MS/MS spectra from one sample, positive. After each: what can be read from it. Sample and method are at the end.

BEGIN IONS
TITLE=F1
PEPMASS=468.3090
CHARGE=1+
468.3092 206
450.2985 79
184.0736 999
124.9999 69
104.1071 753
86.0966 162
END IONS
Level 3: LPC 14:0 | C22H46NO7P | [M+H]+. The spectrum gives chain length, not branching or attachment site. Elutes at 9.7 min.
Fragment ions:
- 86.0966 C5H12N+
- 104.1071 C5H14NO+
- 124.9999 C2H6O4P+
- 184.0736 C5H15NO4P+
- 450.2985 C22H45NO6P+ loss of H2O
- 468.3092 precursor

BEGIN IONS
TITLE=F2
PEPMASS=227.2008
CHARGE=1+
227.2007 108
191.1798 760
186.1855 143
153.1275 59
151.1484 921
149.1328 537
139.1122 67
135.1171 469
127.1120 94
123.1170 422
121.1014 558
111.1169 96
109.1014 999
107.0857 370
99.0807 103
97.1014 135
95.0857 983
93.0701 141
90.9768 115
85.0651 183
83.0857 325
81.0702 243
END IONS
Ion formula C14H27O2+; adduct and structure open. Elutes at 9.7 min.
Fragment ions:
- 81.0702 C6H9+
- 83.0857 C6H11+
- 85.0651 C5H9O+
- 93.0701 C7H9+
- 95.0857 C7H11+
- 97.1014 C7H13+
- 99.0807 C6H11O+
- 107.0857 C8H11+
- 109.1014 C8H13+
- 111.1169 C8H15+
- 121.1014 C9H13+
- 123.1170 C9H15+
- 127.1120 C8H15O+
- 139.1122 C9H15O+ loss of C5H12O
- 149.1328 C11H17+ loss of C3H10O2
- 151.1484 C11H19+ loss of C3H8O2
- 153.1275 C10H17O+ loss of C4H10O
- 191.1798 C14H23+ loss of 2 H2O
- 227.2007 precursor

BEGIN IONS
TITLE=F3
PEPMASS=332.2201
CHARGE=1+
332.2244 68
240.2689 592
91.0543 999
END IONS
Ion formula C18H31NNaO3+; adduct and structure open. Another ion of the same compound would help confirm this. Elutes at 9.8 min.
Fragment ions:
- 91.0543 C7H7+

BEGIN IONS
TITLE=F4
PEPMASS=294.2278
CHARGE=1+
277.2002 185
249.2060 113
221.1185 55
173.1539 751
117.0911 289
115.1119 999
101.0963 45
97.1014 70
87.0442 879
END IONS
C14H32NO5+; most likely C14H28O5 as [M+NH4]+. No structure assigned. Elutes at 9.8 min.
Chance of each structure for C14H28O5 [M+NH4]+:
- 2-[2-(2-butoxypropoxy)propoxy]propyl formate, CCCCOC(C)COC(C)COC(C)COC=O, p=9%
- CCCCOCC(C)OCC(C)OCC(C)OC=O (in silico), p=7%
- CCCCOCCCOCCCOCCCOC=O (in silico), p=3%
- 2-[2-(2-butan-2-yloxypropoxy)propoxy]propyl formate, CCC(C)OC(C)COC(C)COC(C)COC=O, p=3%
- none of these, p=78%
Fragment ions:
- 87.0442 C4H7O2+
- 97.1014 C7H13+
- 101.0963 C6H13O+
- 115.1119 C7H15O+
- 117.0911 C6H13O2+
- 173.1539 C10H21O2+
- 249.2060 C13H29O4+ loss of CH3NO
- 277.2002 C14H29O5+ loss of NH3

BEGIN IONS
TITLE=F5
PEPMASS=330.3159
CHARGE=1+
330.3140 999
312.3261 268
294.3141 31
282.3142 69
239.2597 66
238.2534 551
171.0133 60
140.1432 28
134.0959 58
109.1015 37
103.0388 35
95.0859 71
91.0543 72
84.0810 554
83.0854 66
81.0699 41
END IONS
C23H40N+; most likely C23H40N as [M]+. No structure assigned. Likely class: Benzene and substituted derivatives. Elutes at 9.8 min.
Chance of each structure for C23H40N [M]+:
- benzyl-dimethyl-tetradec-1-enylazanium, CCCCCCCCCCCCC=C[N+](C)(C)Cc1ccccc1, p=30%
- benzyl-dimethyl-tetradec-1-en-3-ylazanium, C=CC(CCCCCCCCCCC)[N+](C)(C)Cc1ccccc1, p=7%
- none of these, p=63%
Fragment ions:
- 81.0699 C6H9+
- 83.0854 C6H11+
- 84.0810 C5H10N+
- 91.0543 C7H7+
- 95.0859 C7H11+
- 109.1015 C8H13+
- 134.0959 C9H12N+
- 140.1432 C9H18N+
- 238.2534 C16H32N+ loss of C7H8
- 330.3140 precursor

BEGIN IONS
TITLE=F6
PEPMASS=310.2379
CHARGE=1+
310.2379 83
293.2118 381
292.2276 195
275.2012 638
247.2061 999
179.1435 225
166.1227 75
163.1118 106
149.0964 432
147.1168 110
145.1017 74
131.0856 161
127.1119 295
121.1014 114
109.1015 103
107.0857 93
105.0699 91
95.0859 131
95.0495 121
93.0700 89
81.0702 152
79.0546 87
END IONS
Ion formula C18H32NO3+; adduct and structure open. Elutes at 9.8 min.
Fragment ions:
- 79.0546 C6H7+
- 81.0702 C6H9+
- 93.0700 C7H9+
- 95.0495 C6H7O+
- 95.0859 C7H11+
- 105.0699 C8H9+
- 107.0857 C8H11+
- 109.1015 C8H13+
- 121.1014 C9H13+
- 127.1119 C8H15O+
- 131.0856 C10H11+
- 145.1017 C11H13+
- 147.1168 C11H15+
- 149.0964 C10H13O+
- 163.1118 C11H15O+
- 166.1227 C10H16NO+
- 179.1435 C12H19O+
- 247.2061 C17H27O+ loss of CH5NO2
- 275.2012 C18H27O2+ loss of H2O + NH3
- 292.2276 C18H30NO2+ loss of H2O
- 293.2118 C18H29O3+ loss of NH3
- 310.2379 precursor

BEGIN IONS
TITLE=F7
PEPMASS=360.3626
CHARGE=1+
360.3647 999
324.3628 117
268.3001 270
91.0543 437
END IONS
Cetalkonium, CCCCCCCCCCCCCCCC[N+](C)(C)Cc1ccccc1 or a close isomer (C25H46N, [M]+). Likely class: Benzene and substituted derivatives. Elutes at 10.0 min.
Chance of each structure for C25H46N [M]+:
- Cetalkonium, CCCCCCCCCCCCCCCC[N+](C)(C)Cc1ccccc1, p=96%
- none of these, p=4%
Fragment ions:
- 91.0543 C7H7+
- 268.3001 C18H38N+ loss of C7H8
- 360.3647 precursor

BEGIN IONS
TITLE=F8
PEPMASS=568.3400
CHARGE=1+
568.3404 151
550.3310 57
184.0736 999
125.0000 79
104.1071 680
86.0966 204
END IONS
Level 3: LPC 22:6 | C30H50NO7P | [M+H]+. Elutes at 10.1 min.
Fragment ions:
- 86.0966 C5H12N+
- 104.1071 C5H14NO+
- 125.0000 C2H6O4P+
- 184.0736 C5H15NO4P+
- 550.3310 C30H49NO6P+ loss of H2O
- 568.3404 precursor

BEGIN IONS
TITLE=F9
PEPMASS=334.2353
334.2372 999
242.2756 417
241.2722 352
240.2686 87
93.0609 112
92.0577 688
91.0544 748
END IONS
No confident match or formula. Elutes at 10.1 min.

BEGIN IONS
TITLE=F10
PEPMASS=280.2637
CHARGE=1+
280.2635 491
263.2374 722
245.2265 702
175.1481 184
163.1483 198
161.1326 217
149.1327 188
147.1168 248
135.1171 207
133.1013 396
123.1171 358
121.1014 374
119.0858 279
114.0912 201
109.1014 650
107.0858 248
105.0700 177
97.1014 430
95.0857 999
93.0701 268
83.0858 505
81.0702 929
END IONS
Ion formula C18H34NO+; adduct and structure open. Likely class: Fatty Acyls. Elutes at 10.1 min.
Fragment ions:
- 81.0702 C6H9+
- 83.0858 C6H11+
- 93.0701 C7H9+
- 95.0857 C7H11+
- 97.1014 C7H13+
- 105.0700 C8H9+
- 107.0858 C8H11+
- 109.1014 C8H13+
- 114.0912 C6H12NO+
- 119.0858 C9H11+
- 121.1014 C9H13+
- 123.1171 C9H15+
- 133.1013 C10H13+
- 135.1171 C10H15+
- 147.1168 C11H15+
- 149.1327 C11H17+
- 163.1483 C12H19+
- 245.2265 C18H29+ loss of H2O + NH3
- 263.2374 C18H31O+ loss of NH3
- 280.2635 precursor

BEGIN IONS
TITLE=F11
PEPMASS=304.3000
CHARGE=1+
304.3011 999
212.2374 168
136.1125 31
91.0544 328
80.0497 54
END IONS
Ion formula C21H38N+; adduct and structure open. Likely class: Benzene and substituted derivatives. Elutes at 10.2 min.
Fragment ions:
- 80.0497 C5H6N+
- 91.0544 C7H7+
- 136.1125 C9H14N+
- 212.2374 C14H30N+ loss of C7H8
- 304.3011 precursor

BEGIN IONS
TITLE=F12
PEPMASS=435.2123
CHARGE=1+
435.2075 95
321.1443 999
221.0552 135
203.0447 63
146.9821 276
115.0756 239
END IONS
C18H37NaO8P+; most likely C18H37O8P as [M+Na]+. No structure assigned. Likely class: Organic phosphoric acids and derivatives. Elutes at 10.2 min.
Chance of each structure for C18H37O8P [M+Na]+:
- bis(2-butoxyethyl) 2-(4-oxobutoxy)ethyl phosphate, CCCCOCCOP(=O)(OCCOCCCC)OCCOCCCC=O, p=11%
- CCCCOCCOP(=O)(OCCOCCCC)OCCOC(=O)CCC (in silico), p=8%
- CCCCOCCOP(=O)(OCCOCCCC)OCCOC(=O)C(C)C (in silico), p=3%
- none of these, p=78%
Fragment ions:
- 115.0756 C6H11O2+
- 146.9821 C2H5NaO4P+
- 203.0447 C6H13NaO4P+
- 221.0552 C6H15NaO5P+
- 321.1443 C12H27NaO6P+
- 435.2075 precursor

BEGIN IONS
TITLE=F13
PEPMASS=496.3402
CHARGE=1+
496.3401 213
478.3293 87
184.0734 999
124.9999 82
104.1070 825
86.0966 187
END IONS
lysophosphatidylcholine; LPC 16:0; C24H50NO7P; [M+H]+. The spectrum gives chain length, not branching or attachment site. Elutes at 10.2 min.
Fragment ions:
- 86.0966 C5H12N+
- 104.1070 C5H14NO+
- 124.9999 C2H6O4P+
- 184.0734 C5H15NO4P+
- 478.3293 C24H49NO6P+ loss of H2O
- 496.3401 precursor

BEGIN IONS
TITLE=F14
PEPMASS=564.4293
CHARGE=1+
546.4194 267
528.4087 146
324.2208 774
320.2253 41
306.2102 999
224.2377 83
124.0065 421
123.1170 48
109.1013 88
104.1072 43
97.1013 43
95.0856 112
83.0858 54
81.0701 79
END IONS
C30H62NO6S+; most likely C30H61NO6S as [M+H]+. No structure assigned. Likely class: Fatty Acyls. Elutes at 10.2 min.
Chance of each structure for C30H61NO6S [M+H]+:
- CCCCCCCCCCCCCC(O)C(=O)NC(CS(=O)(=O)O)C(O)CCCCCCCCCCCC, p=13%
- none of these, p=87%
Fragment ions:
- 81.0701 C6H9+
- 83.0858 C6H11+
- 95.0856 C7H11+
- 97.1013 C7H13+
- 104.1072 C5H14NO+
- 109.1013 C8H13+
- 123.1170 C9H15+
- 124.0065 C2H6NO3S+
- 224.2377 C15H30N+
- 306.2102 C15H32NO3S+
- 320.2253 C16H34NO3S+
- 324.2208 C15H34NO4S+
- 528.4087 C30H58NO4S+ loss of 2 H2O
- 546.4194 C30H60NO5S+ loss of H2O

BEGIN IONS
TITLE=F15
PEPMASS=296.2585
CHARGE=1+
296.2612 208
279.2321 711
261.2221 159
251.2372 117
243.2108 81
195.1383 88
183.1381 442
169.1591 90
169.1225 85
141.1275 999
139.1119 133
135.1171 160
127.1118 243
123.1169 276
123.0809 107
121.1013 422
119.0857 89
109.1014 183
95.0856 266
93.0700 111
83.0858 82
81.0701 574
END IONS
Ion formula C18H34NO2+; adduct and structure open. Elutes at 10.3 min.
Fragment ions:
- 81.0701 C6H9+
- 83.0858 C6H11+
- 93.0700 C7H9+
- 95.0856 C7H11+
- 109.1014 C8H13+
- 119.0857 C9H11+
- 121.1013 C9H13+
- 123.0809 C8H11O+
- 123.1169 C9H15+
- 127.1118 C8H15O+
- 135.1171 C10H15+
- 139.1119 C9H15O+
- 141.1275 C9H17O+
- 169.1225 C10H17O2+
- 169.1591 C11H21O+
- 183.1381 C11H19O2+
- 195.1383 C12H19O2+
- 243.2108 C18H27+ loss of 2 H2O + NH3
- 251.2372 C17H31O+ loss of CH3NO
- 261.2221 C18H29O+ loss of H2O + NH3
- 279.2321 C18H31O2+ loss of NH3
- 296.2612 precursor

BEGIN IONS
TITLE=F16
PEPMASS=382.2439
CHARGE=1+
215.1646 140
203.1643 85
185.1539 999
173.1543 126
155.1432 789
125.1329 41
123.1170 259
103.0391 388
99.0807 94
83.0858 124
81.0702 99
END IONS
C17H36NO8+; most likely C17H32O8 as [M+NH4]+. No structure assigned. Elutes at 10.4 min.
Fragment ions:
- 81.0702 C6H9+
- 83.0858 C6H11+
- 99.0807 C6H11O+
- 103.0391 C4H7O3+
- 123.1170 C9H15+
- 125.1329 C9H17+
- 155.1432 C10H19O+
- 173.1543 C10H21O2+
- 185.1539 C11H21O2+
- 203.1643 C11H23O3+
- 215.1646 C12H23O3+

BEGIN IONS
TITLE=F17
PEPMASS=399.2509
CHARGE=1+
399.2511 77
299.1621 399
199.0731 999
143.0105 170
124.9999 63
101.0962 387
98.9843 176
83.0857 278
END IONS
Neutral formula C18H39O7P ([M+H]+); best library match Tri(butoxyethyl)phosphate, SMILES CCCCOCCOP(=O)(OCCOCCCC)OCCOCCCC. Regioisomers cannot be ruled out by MS2. Compound class: Organic acids and derivatives / Organic phosphoric acids and derivatives. Elutes at 10.4 min.
Fragment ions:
- 83.0857 C6H11+
- 98.9843 H4O4P+
- 101.0962 C6H13O+
- 124.9999 C2H6O4P+
- 143.0105 C2H8O5P+
- 199.0731 C6H16O5P+
- 299.1621 C12H28O6P+
- 399.2511 precursor

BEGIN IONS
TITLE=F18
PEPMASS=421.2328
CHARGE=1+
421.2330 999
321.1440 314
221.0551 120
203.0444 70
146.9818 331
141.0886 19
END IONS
C18H39NaO7P+; most likely C18H39O7P as [M+Na]+. No structure assigned. Likely class: Organic phosphoric acids and derivatives. Elutes at 10.4 min.
Chance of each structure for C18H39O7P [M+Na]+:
- Tri(butoxyethyl)phosphate, CCCCOCCOP(=O)(OCCOCCCC)OCCOCCCC, p=17%
- none of these, p=83%
Fragment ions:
- 141.0886 C6H14NaO2+
- 146.9818 C2H5NaO4P+
- 203.0444 C6H13NaO4P+
- 221.0551 C6H15NaO5P+
- 321.1440 C12H27NaO6P+
- 421.2330 precursor

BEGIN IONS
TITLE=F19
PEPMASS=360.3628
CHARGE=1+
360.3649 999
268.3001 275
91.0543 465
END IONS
Ion formula C25H46N+; adduct and structure open. Likely class: Benzene and substituted derivatives. Elutes at 10.6 min.
Fragment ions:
- 91.0543 C7H7+
- 268.3001 C18H38N+ loss of C7H8
- 360.3649 precursor

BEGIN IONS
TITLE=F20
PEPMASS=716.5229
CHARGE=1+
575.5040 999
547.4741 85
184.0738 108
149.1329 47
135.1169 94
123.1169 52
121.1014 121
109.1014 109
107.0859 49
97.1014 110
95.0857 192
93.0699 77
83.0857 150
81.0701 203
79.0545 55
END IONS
Ion formula C39H75NO8P+; adduct and structure open. Likely class: Glycerophospholipids. Elutes at 10.7 min.
Fragment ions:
- 79.0545 C6H7+
- 81.0701 C6H9+
- 83.0857 C6H11+
- 93.0699 C7H9+
- 95.0857 C7H11+
- 97.1014 C7H13+
- 107.0859 C8H11+
- 109.1014 C8H13+
- 121.1014 C9H13+
- 123.1169 C9H15+
- 135.1169 C10H15+
- 149.1329 C11H17+
- 184.0738 C5H15NO4P+
- 547.4741 C35H63O4+
- 575.5040 C37H67O4+

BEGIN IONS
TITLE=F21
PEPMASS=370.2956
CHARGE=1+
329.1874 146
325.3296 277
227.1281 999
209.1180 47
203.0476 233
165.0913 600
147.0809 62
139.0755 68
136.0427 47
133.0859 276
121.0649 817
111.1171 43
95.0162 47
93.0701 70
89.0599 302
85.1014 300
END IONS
C21H40NO4+; most likely C21H36O4 as [M+NH4]+. No structure assigned. Likely class: Phenol ethers. Elutes at 10.8 min.
Chance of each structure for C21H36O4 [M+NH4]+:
- CCCCCCC(C)(C)c1ccc(OCCOCCOCCO)cc1, p=29%
- none of these, p=71%
Fragment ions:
- 85.1014 C6H13+
- 93.0701 C7H9+
- 111.1171 C8H15+
- 121.0649 C8H9O+
- 139.0755 C8H11O2+
- 147.0809 C10H11O+
- 165.0913 C10H13O2+
- 227.1281 C12H19O4+

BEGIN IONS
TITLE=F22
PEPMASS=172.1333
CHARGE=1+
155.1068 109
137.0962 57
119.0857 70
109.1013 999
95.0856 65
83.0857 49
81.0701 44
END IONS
C9H18NO2+; most likely C9H14O2 as [M+NH4]+. No structure assigned. Elutes at 10.8 min.
Fragment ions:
- 81.0701 C6H9+ loss of C3H9NO2
- 83.0857 C6H11+ loss of C3H7NO2
- 95.0856 C7H11+ loss of C2H7NO2
- 109.1013 C8H13+ loss of CH5NO2
- 119.0857 C9H11+ loss of 2 H2O + NH3
- 137.0962 C9H13O+ loss of H2O + NH3
- 155.1068 C9H15O2+ loss of NH3

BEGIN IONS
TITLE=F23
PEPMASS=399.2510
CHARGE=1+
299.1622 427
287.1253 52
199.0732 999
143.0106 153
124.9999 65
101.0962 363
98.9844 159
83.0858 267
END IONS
C18H39O7P, seen as [M+H]+. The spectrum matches Tri(butoxyethyl)phosphate, CCCCOCCOP(=O)(OCCOCCCC)OCCOCCCC (MSI level 2). (Organic acids and derivatives > Organic phosphoric acids and derivatives). Elutes at 10.8 min.
Fragment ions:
- 83.0858 C6H11+
- 98.9844 H4O4P+
- 101.0962 C6H13O+
- 124.9999 C2H6O4P+
- 143.0106 C2H8O5P+
- 199.0732 C6H16O5P+
- 299.1622 C12H28O6P+

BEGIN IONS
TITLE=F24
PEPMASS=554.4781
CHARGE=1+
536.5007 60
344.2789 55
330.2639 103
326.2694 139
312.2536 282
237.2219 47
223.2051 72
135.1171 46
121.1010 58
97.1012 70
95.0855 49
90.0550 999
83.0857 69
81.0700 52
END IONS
Ion formula C33H64NO5+; adduct and structure open. Likely class: Carboxylic acids and derivatives. Elutes at 10.9 min.
Fragment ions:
- 81.0700 C6H9+
- 83.0857 C6H11+
- 90.0550 C3H8NO2+
- 95.0855 C7H11+
- 97.1012 C7H13+
- 121.1010 C9H13+
- 135.1171 C10H15+
- 223.2051 C15H27O+
- 237.2219 C16H29O+
- 312.2536 C18H34NO3+
- 326.2694 C19H36NO3+
- 330.2639 C18H36NO4+
- 344.2789 C19H38NO4+

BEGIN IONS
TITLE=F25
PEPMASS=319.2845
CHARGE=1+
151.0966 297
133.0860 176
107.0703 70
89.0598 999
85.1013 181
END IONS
C18H38O4, [M+H]+: Triethylene Glycol Monododecyl Ether or an isomer (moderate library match). O(CCCCCCCCCCCC)CCOCCOCCO Chain isomers are possible. Elutes at 10.9 min.
Fragment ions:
- 85.1013 C6H13+
- 107.0703 C4H11O3+
- 151.0966 C6H15O4+

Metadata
Source given for the study: environmental samples
Acquired on: Q Exactive
Preparation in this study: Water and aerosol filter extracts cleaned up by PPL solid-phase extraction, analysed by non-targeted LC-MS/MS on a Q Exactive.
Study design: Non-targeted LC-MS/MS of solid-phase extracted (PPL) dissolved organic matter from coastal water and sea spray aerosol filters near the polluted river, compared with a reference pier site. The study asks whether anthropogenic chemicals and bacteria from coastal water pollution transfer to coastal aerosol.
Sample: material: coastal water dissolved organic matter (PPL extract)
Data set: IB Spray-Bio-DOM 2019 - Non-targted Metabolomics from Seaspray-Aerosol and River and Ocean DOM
